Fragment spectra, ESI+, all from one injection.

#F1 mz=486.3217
strong (>30%): 468.3092 [C29H42NO4+ (H2O lost)] 469.3183 [C29H43NO4+•] 483.3176
medium (5-30%): 107.0834 109.1008 [C8H13+] 126.0553 [C6H8NO2+] 133.1037 148.0754 [C9H10NO+] 149.1315 [C11H17+] 153.0894 157.1002 [C12H13+] 159.1146 161.1322 [C12H17+] 177.1127 178.0858 [C10H12NO2+] 187.1465 195.1369 [C12H19O2+] 207.1383 [C13H19O2+] 221.1599 247.1677 [C16H23O2+] 303.2362 355.2682 356.2655 426.2918 450.2993 [C29H40NO3+ (2 H2O lost)] 467.3236 468.3704 484.3204
Which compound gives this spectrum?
Composition C29H44NO5+; not identified further. Eluted at 8.6 min.
Chance of each structure for C29H43NO5 [M+H]+: CC12CCC3C(CCC4(O)CC(O)CCC34C=NC3CCCCC3)C1(O)CCC2C1=CC(=O)OC1, p=0.11 | Delaminomycin C, CCC(O)C(C)C=CC=CC(O)CC1C=CC2CC(C)CC(C)C2C1(C)C(O)=C1C(=O)CNC1=O, p=0.05 | none of these, p=0.84

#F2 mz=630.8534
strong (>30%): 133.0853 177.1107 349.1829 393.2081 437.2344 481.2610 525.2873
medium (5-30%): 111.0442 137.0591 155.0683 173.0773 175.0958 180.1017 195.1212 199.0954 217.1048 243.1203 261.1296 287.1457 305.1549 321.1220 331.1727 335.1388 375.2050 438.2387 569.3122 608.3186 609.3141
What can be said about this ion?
Not annotated. Eluted at 4.8 min.

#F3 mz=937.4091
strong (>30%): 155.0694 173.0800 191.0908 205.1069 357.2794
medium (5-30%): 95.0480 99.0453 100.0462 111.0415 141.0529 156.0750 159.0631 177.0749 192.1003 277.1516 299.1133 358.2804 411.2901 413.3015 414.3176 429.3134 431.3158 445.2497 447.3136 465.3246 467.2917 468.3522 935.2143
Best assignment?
Unknown. Eluted at 7.1 min.

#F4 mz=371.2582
strong (>30%): 145.1007 [C11H13+] 147.1164 [C11H15+] 199.1476 [C15H19+] 325.2511 [C23H33O+ (CH2O2 lost)]
medium (5-30%): 105.0696 [C8H9+] 107.0846 [C8H11+] 109.1007 [C8H13+] 119.0865 133.1000 [C10H13+] 143.0848 [C11H11+] 148.1208 157.1004 [C12H13+] 159.1161 [C12H15+] 161.1341 165.1257 169.1021 171.1158 [C13H15+] 173.1326 [C13H17+] 187.1465 197.1311 [C15H17+] 201.1615 211.1464 [C16H19+] 213.1634 [C16H21+] 215.1788 [C16H23+] 307.2418 [C23H31+ (CH2O2 + H2O lost)] 309.2574 [C23H33+ (CH2O3 lost)] 326.2591 [C23H34O+•] 335.2370 [C24H31O+ (2 H2O lost)]
Identity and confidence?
Composition C24H35O3+; not identified further. Class: Steroids and steroid derivatives. Eluted at 7.9 min.

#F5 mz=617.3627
strong (>30%): 214.1536 [C10H20N3O2+] 242.1481 263.1375 [C14H19N2O3+] 355.2318 [C17H31N4O4+]
medium (5-30%): 120.0806 [C8H10N+] 129.1013 [C6H13N2O+] 136.0744 141.0673 166.0897 177.1096 180.1047 194.0776 [C5H12N3O5+] 196.1441 [C10H18N3O+] 197.1261 [C8H15N5O+•] 198.1302 211.1428 [C11H19N2O2+] 215.1565 224.1376 225.1248 238.0667 [C6H12N3O7+] 243.1516 264.1420 305.1606 337.2226 338.2060 [C17H28N3O4+] 356.2357 376.2211 [C20H30N3O4+] 599.3514 [C31H47N6O6+ (H2O lost)]
Which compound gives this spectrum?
Ion C31H49N6O7+, likely [M+H]+ of C31H48N6O7; structure open. Class: Polypeptides. Eluted at 5.2 min.

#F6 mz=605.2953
strong (>30%): 180.1006 299.1377 [C17H19N2O3+] 303.1683 [C17H23N2O3+]
medium (5-30%): 124.0734 147.1121 [C6H15N2O2+] 148.0780 166.0855 [C9H12NO2+] 181.1043 243.1094 287.1384 [C16H19N2O3+] 291.1659 [C11H23N4O5+] 301.1523 [C17H21N2O3+] 302.1564 303.1304 [C11H19N4O6+] 304.1714 305.1478 [C16H21N2O4+] 345.1394 [C13H21N4O7+] 359.1619 360.1588 [C23H22NO3+] 409.1940 452.2150 [C25H30N3O5+] 462.2009 [C26H28N3O5+] 464.2193 480.2109 [C26H30N3O6+] 481.2150 482.2251 [C26H32N3O6+] 483.2304 587.2847 [C33H39N4O6+ (H2O lost)]
Which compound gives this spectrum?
Ion C33H41N4O7+, likely [M+H]+ of C33H40N4O7; structure open. Class: Tetrapyrroles and derivatives. Eluted at 6.3 min.

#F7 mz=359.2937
strong (>30%): 95.0854 [C7H11+] 105.0692 [C8H9+] 107.0848 [C8H11+] 109.1011 [C8H13+] 121.1013 [C9H13+] 133.1007 [C10H13+] 135.1161 [C10H15+] 147.1166 [C11H15+] 149.1314 [C11H17+] 161.1336 163.1487 [C12H19+] 175.1456 177.1609 181.1244 187.1471 [C14H19+] 189.1640 [C14H21+] 359.2902 [C24H39O2+ (precursor)]
medium (5-30%): 123.1189 145.1033 159.1174 [C12H15+] 173.1302 201.1655 203.1788 [C15H23+] 215.1777 [C16H23+] 217.1959 [C16H25+] 247.1700 [C16H23O2+] 249.1855 [C16H25O2+] 263.2018
Which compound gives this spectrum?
Composition C24H39O2+; not identified further. Class: Steroids and steroid derivatives. Eluted at 8.1 min.

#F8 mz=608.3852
strong (>30%): 133.0859 [C6H13O3+] 177.1120 [C8H17O4+]
medium (5-30%): 120.0800 131.0705 [C6H11O3+] 134.0884 136.0746 175.0957 [C8H15O4+] 219.1216 [C10H19O5+] 221.1382 [C10H21O5+] 227.1026 265.1645 [C12H25O6+] 292.0954 353.2108 591.3588 [C26H55O14+ (NH3 lost)] 592.3599 608.3820 [C26H58NO14+ (precursor)]
weak (<5%): 110.0727 129.1008 159.0908 171.1096 178.1166 187.1055 215.1380 223.1500 244.0960 293.1000 309.1901 415.2559
What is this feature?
Composition C26H58NO14+; not identified further. Class: Organooxygen compounds. Eluted at 4.1 min.

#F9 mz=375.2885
strong (>30%): 109.1012 [C8H13+] 117.0691 119.0846 [C9H11+] 121.1011 [C9H13+] 133.1021 135.1152 145.1000 [C11H13+] 147.1172 [C11H15+] 149.1312 159.1190 161.1317 [C12H17+] 163.1486 166.0839 171.1164 [C13H15+] 193.1207 [C12H17O2+] 199.1470 [C15H19+] 213.1640 [C16H21+] 215.1775 229.1573 [C16H21O+] 247.1665 309.2550 311.2728 [C23H35+ (CH2O2 + H2O lost)] 312.2754 321.2550 [C24H33+ (3 H2O lost)] 339.2677 [C24H35O+ (2 H2O lost)] 355.2635 356.2621 357.2752
Best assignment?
Level 3: related to the [M+H-H2O]+ ion of 6a,12a-Dihydroxylithocholic acid, CC(CCC(=O)O)C1CCC2C3CC(O)C4CC(O)CCC4(C)C3CC(O)C12C, with -O (-15.9949 Da). Ion formula C24H39O3+. The link is tentative. Eluted at 7.0 min.

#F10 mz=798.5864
strong (>30%): 355.2628 [C24H35O2+] 373.2737 [C24H37O3+] 391.2844 [C24H39O4+] 392.2864
medium (5-30%): 309.2567 [C23H33+] 310.2621 337.2494 356.2657 374.2773 413.2647
weak (<5%): 375.2763 393.2884
What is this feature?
Composition C48H80NO8+; not identified further. This ion alone may not settle the call. Eluted at 7.8 min.

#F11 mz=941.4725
strong (>30%): 355.2624 [C24H35O2+] 356.2642 373.2719 [C24H37O3+] 391.2819 [C24H39O4+]
medium (5-30%): 155.0700 [C8H11O3+] 173.0778 309.2557 [C23H33+] 310.2582 337.2511 [C24H33O+] 374.2758 392.2855 454.2331 471.2385
weak (<5%): 156.0720 180.1042 229.1519 245.1569 [C13H25O2S+] 338.2558 355.3304 357.2710 375.2769 393.2947 395.2508
What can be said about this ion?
Composition C48H77O14S2+; not identified further. Eluted at 6.6 min.
Chance of each structure for C24H38O7S [2M+H]+: CC(CCC(=O)O)C1CCC2C3CCC4CC(OS(=O)(=O)O)CCC4(C)C3CC(=O)C12C (in silico), p=0.18 | none of these, p=0.82

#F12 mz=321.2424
strong (>30%): 95.0858 [C7H11+] 105.0709 107.0857 [C8H11+] 109.1012 [C8H13+] 119.0856 [C9H11+] 121.1005 [C9H13+] 133.1011 [C10H13+] 135.1161 [C10H15+] 137.0580 139.0755 [C8H11O2+] 145.1009 [C11H13+] 147.1162 [C11H15+] 149.1317 [C11H17+] 159.1164 [C12H15+] 161.1327 [C12H17+] 173.1310 189.1638 [C14H21+] 191.1789 [C14H23+] 227.1779 [C17H23+ (C3H10O3 lost)] 229.1947 [C17H25+ (C3H8O3 lost)] 303.2314 [C20H31O2+ (H2O lost)]
medium (5-30%): 91.0537 [C7H7+] 93.0685 123.1169 [C9H15+] 131.0845 [C10H11+] 163.1471 [C12H19+] 169.0981 207.1381 [C13H19O2+]
Best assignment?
Ion C20H33O3+, likely [M+H]+ of C20H32O3; structure open. Eluted at 7.6 min.

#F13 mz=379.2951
strong (>30%): 147.0803 [C10H11O+] 163.0751 [C10H11O2+] 175.0742 [C11H11O2+] 175.1103 [C12H15O+] 245.1892 [C17H25O+] 273.1837 344.2582 [C22H34NO2+ (H2O + NH3 lost)] 361.2834 [C22H37N2O2+ (H2O lost)]
medium (5-30%): 129.0691 [C10H9+] 135.0802 [C9H11O+] 143.0849 [C11H11+] 147.1165 [C11H15+] 151.0741 [C9H11O2+] 157.1015 [C12H13+] 161.0967 [C11H13O+] 165.0906 [C10H13O2+] 171.1163 [C13H15+] 185.0983 189.0908 [C12H13O2+] 189.1266 [C13H17O+] 194.1159 203.1051 [C13H15O2+] 227.1781 255.1734 290.2090 345.2582 362.2836 379.2917 [C22H39N2O3+ (precursor)]
Best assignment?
Best ion formula, uncertain: C22H39N2O3+. Eluted at 6.5 min.

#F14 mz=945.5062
strong (>30%): 357.2787 [C24H37O2+]
medium (5-30%): 339.2669 [C24H35O+] 358.2814 375.2888 [C24H39O3+]
weak (<5%): 359.2835
What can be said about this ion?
Composition C48H81O14S2+; not identified further. Class: Steroids and steroid derivatives. Eluted at 7.0 min.
Chance of each structure for C24H40O7S [2M+H]+: Ursodeoxycholic acid 3-sulfate, CC(CCC(=O)O)C1CCC2C3C(O)CC4CC(OS(=O)(=O)O)CCC4(C)C3CCC12C, p=0.13 | CC(CCC(=O)O)C1CCC2C3CCC4CC(OS(=O)(=O)O)CCC4(C)C3CC(O)C12C, p=0.12 | deoxycholic acid 12-sulfate, CC(CCC(=O)O)C1CCC2C3CCC4CC(O)CCC4(C)C3CC(OS(=O)(=O)O)C12C, p=0.06 | Chenodeoxycholic acid sulfate, CC(CCC(=O)O)C1CCC2C3C(OS(=O)(=O)O)CC4CC(O)CCC4(C)C3CCC12C, p=0.04 | none of these, p=0.65

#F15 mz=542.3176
strong (>30%): 229.1544 [C11H21N2O3+]
medium (5-30%): 173.0918 [C7H13N2O3+] 183.0753 [C8H11N2O3+] 183.1488 [C10H19N2O+] 201.0866 [C8H13N2O4+] 215.1398 [C10H19N2O3+] 230.1572 461.3021
weak (<5%): 102.0566 120.0797 129.1014 [C6H13N2O+] 136.0758 155.0813 [C7H11N2O2+] 166.0856 173.1252 174.0959 180.1028 185.1649 200.1362 201.1236 299.1318 300.1505 342.2365 [C17H32N3O4+]
What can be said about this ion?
Ion C25H44N5O8+, likely [M+H]+ of C25H43N5O8; structure open. Eluted at 4.1 min.

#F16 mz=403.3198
strong (>30%): 119.0856 [C9H11+] 135.1179 145.1005 [C11H13+] 159.1172 [C12H15+] 171.1162 [C13H15+] 201.1629 [C15H21+] 227.1772 255.2084 385.3077 [C26H41O2+ (H2O lost)]
medium (5-30%): 107.0838 133.1003 [C10H13+] 147.1167 [C11H15+] 161.1286 173.1324 [C13H17+] 185.1346 197.1306 199.1477 [C15H19+] 213.1641 [C16H21+] 215.1774 225.1576 239.1760 241.1954 [C18H25+] 245.1895 [C17H25O+] 253.1947 254.1998 281.2237 367.3010 [C26H39O+ (2 H2O lost)] 386.3151 [C26H42O2+•]
Best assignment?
Composition C26H43O3+; not identified further. Class: Steroids and steroid derivatives. Eluted at 6.9 min.

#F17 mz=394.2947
strong (>30%): 99.0431 [C5H7O2+] 155.0695 [C8H11O3+] 161.1320 [C12H17+] 187.1466 [C14H19+] 330.2808 357.2736 358.2712 [C23H36NO2+ (2 H2O lost)] 359.2775 376.2820 [C23H38NO3+ (H2O lost)] 394.2962 [C23H40NO4+ (precursor)]
medium (5-30%): 95.0497 [C6H7O+] 105.0689 [C8H9+] 107.0856 [C8H11+] 109.1003 [C8H13+] 111.0413 127.0744 [C7H11O2+] 133.1034 141.0586 142.0253 [C6H6O4+•] 145.0986 147.1139 159.1162 [C12H15+] 164.1501 174.0920 [C11H12NO+] 189.1633 [C14H21+] 195.1371 [C12H19O2+] 203.1423 [C14H19O+] 377.2838
What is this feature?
Best ion formula, uncertain: C23H40NO4+. Eluted at 7.1 min.

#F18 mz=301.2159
strong (>30%): 105.0695 [C8H9+] 117.0705 [C9H9+] 131.0854 [C10H11+] 133.1008 [C10H13+] 144.0928 [C11H12+•] 145.1015 [C11H13+] 159.1165 [C12H15+] 161.1331 [C12H17+] 171.1168 [C13H15+] 180.1029 187.1463 227.1790 [C17H23+ (C3H6O2 lost)]
medium (5-30%): 91.0527 93.0702 [C7H9+] 99.0437 [C5H7O2+] 107.0838 119.0846 [C9H11+] 138.0942 143.0857 [C11H11+] 147.1174 [C11H15+] 157.0997 160.1206 173.1299 181.1007 185.1316 [C14H17+] 199.1478 [C15H19+] 213.1651 301.2132 [C20H29O2+ (precursor)]
Identity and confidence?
Composition C20H29O2+; not identified further. Eluted at 6.9 min.

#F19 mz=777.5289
strong (>30%): 325.2510 [C23H33O+] 355.2611 [C24H35O2+] 371.2572 [C24H35O3+] 373.2720 [C24H37O3+]
medium (5-30%): 155.0696 [C8H11O3+] 309.2570 [C23H33+] 326.2546 335.2347 [C24H31O+] 337.2520 [C24H33O+] 353.2479 [C24H33O2+] 356.2646 372.2598 374.2757 389.2683 [C24H37O4+] 390.2704 391.2831 [C24H39O4+]
weak (<5%): 147.1156 173.0797 310.2591 392.2868
Annotation?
Composition C48H73O8+; not identified further. Eluted at 8.0 min.

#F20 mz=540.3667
strong (>30%): 120.0805 [C8H10N+] 166.0860 [C9H12NO2+] 339.2676 [C24H35O+] 504.3445 [C33H46NO3+ (2 H2O lost)]
medium (5-30%): 107.0854 [C8H11+] 121.0995 135.1150 149.1323 [C11H17+] 159.0650 159.1151 161.1284 165.0903 167.0898 203.1838 211.1475 [C16H19+] 215.1779 [C16H23+] 229.1586 [C16H21O+] 229.1940 [C17H25+] 231.1731 [C16H23O+] 243.1755 245.0437 248.1259 297.2223 [C21H29O+] 321.2566 [C24H33+] 340.2702 379.3670 505.3489 506.3541
What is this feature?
Tentative: Phe-DCA (C33H49NO5, [M+H]+), CC(CCC(=O)NC(Cc1ccccc1)C(=O)O)C1CCC2C3CCC4CC(O)CCC4(C)C3CC(O)C12C, or a close isomer. The isomer Phenylalanine conjugated chenodeoxycholic acid (CC(CCC(=O)NC(Cc1ccccc1)C(=O)O)C1CCC2C3C(O)CC4CC(O)CCC4(C)C3CCC12C) fits about as well. Eluted at 8.9 min.

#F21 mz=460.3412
strong (>30%): 124.1117 [C8H14N+] 142.1223 [C8H16NO+] 460.3406 [C28H46NO4+ (precursor)]
medium (5-30%): 96.0820 107.0828 125.1167 130.0630 140.1059 [C8H14NO+] 143.1283 180.1025 [C10H14NO2+] 195.1189 238.1407 239.1526 240.1559 273.1215 333.1433 343.1588 442.3307 [C28H44NO3+ (H2O lost)]
weak (<5%): 93.0687 [C7H9+] 121.1024 147.1170 [C11H15+] 149.1316 173.0678 199.1239 201.1397 217.1147 237.1652 443.3268
Which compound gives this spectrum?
Composition C28H46NO4+; not identified further. Eluted at 6.6 min.

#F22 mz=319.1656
strong (>30%): 148.0760 [C9H10NO+] 166.0863 [C9H12NO2+] 194.0813 [C10H12NO3+]
medium (5-30%): 106.0652 [C7H8N+] 134.0599 [C8H8NO+] 135.0670 136.0755 [C8H10NO+] 149.0802 167.0894 176.0701 [C10H10NO2+] 195.0849
weak (<5%): 107.0715 124.0758 [C7H10NO+] 132.0809 177.0758 259.1444 273.1587 [C16H21N2O2+ (CH2O2 lost)]
What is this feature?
Composition C17H23N2O4+; not identified further. Eluted at 4.8 min.

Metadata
The study covers: Homo sapiens, Rattus norvegicus
Mass spectrometer: maXis
Preparation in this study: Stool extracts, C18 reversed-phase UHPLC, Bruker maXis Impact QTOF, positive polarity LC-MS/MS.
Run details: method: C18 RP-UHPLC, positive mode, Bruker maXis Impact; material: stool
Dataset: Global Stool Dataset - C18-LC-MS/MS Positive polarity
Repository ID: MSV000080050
